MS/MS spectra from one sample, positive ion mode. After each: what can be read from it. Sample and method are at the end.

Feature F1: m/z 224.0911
m/z=55.0546, I=14 "C4H7+"; m/z=83.0491, I=8 "C5H7O+"; m/z=101.0596, I=33 "C5H9O2+"; m/z=120.0807, I=7 "C8H10N+"; m/z=124.0393, I=100 "C6H6NO2+"; m/z=138.0549, I=13 "C7H8NO2+"; m/z=146.0599, I=6 "C9H8NO+"; m/z=150.0912, I=8 "C9H12NO+"; m/z=180.1017, I=21 "C10H14NO2+"; m/z=224.0919, I=10 "C11H14NO4+ precursor"
Interpretation: C11H14NO4+; most likely C11H14NO4 as [M]+. No structure assigned. It comes off at 3.2 min.
Candidates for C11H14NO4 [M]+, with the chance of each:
O=C(O)CCCC[n+]1cccc(C(=O)O)c1 (in silico): 0.15
other: 0.85

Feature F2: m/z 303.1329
m/z=116.0705, I=29 "C5H10NO2+"; m/z=142.0863, I=25 "C7H12NO2+"; m/z=162.0549, I=100 "C9H8NO2+"; m/z=180.0806, I=30 "C13H10N+"; m/z=188.0706, I=16 "C11H10NO2+"; m/z=224.1067, I=21 "C15H14NO+"; m/z=226.0860, I=29 "C14H12NO2+"; m/z=230.1174, I=58 "C14H16NO2+"; m/z=286.1071, I=91 "C16H16NO4+"; m/z=303.1361, I=21 "C16H19N2O4+ precursor"
Interpretation: C16H19N2O4+; most likely C16H18N2O4 as [M+H]+. No structure assigned. It comes off at 3.2 min.
Candidates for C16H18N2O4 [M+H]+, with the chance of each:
O=C(O)CCCC1NC(C(=O)O)Cc2c1[nH]c1ccccc21 (in silico): 0.13
O=C(O)CCCC1(C(=O)O)NCCc2c1[nH]c1ccccc21: 0.05
other: 0.82

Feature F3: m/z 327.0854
m/z=219.0803, I=4; m/z=237.0911, I=6 "C16H13O2+"; m/z=253.0857, I=13 "C16H13O3+"; m/z=263.0701, I=86 "C17H11O3+"; m/z=265.0858, I=11 "C17H13O3+"; m/z=279.0651, I=6 "C17H11O4+"; m/z=281.0806, I=100 "C17H13O4+"; m/z=291.0649, I=6 "C18H11O4+"; m/z=309.0757, I=23 "C18H13O5+"; m/z=327.0850, I=32 "C18H15O6+ precursor"
Interpretation: C18H15O6+; most likely C18H14O6 as [M+H]+. No structure assigned. It comes off at 3.2 min.

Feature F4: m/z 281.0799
m/z=83.0489, I=3; m/z=130.0646, I=2; m/z=150.0548, I=2; m/z=163.0388, I=2; m/z=199.0382, I=2; m/z=211.0757, I=6 "C14H11O2+"; m/z=217.0498, I=9 "C12H9O4+"; m/z=253.0853, I=13 "C16H13O3+"; m/z=263.0700, I=100 "C17H11O3+"; m/z=281.0796, I=49 "C17H13O4+ precursor"
Interpretation: Ion formula C17H13O4+; adduct and structure open. It comes off at 3.2 min.

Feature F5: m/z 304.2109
m/z=100.0756, I=8 "C5H10NO+"; m/z=101.0597, I=8 "C5H9O2+"; m/z=112.0757, I=13 "C6H10NO+"; m/z=130.0863, I=16 "C6H12NO2+"; m/z=151.1118, I=11 "C10H15O+"; m/z=168.1381, I=7 "C10H18NO+"; m/z=186.1488, I=5 "C10H20NO2+"; m/z=250.1800, I=23 "C15H24NO2+"; m/z=286.2009, I=55 "C15H28NO4+"; m/z=304.2115, I=100 "C15H30NO5+ precursor"
Interpretation: C15H30NO5+; most likely C15H29NO5 as [M+H]+. No structure assigned. It comes off at 3.1 min.

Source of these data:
Source: Ovis aries
Acquired on: Q Exactive
Material: feces
Extract: 50% methanol
Method: LC-MS/MS, Q Exactive, DDA
Data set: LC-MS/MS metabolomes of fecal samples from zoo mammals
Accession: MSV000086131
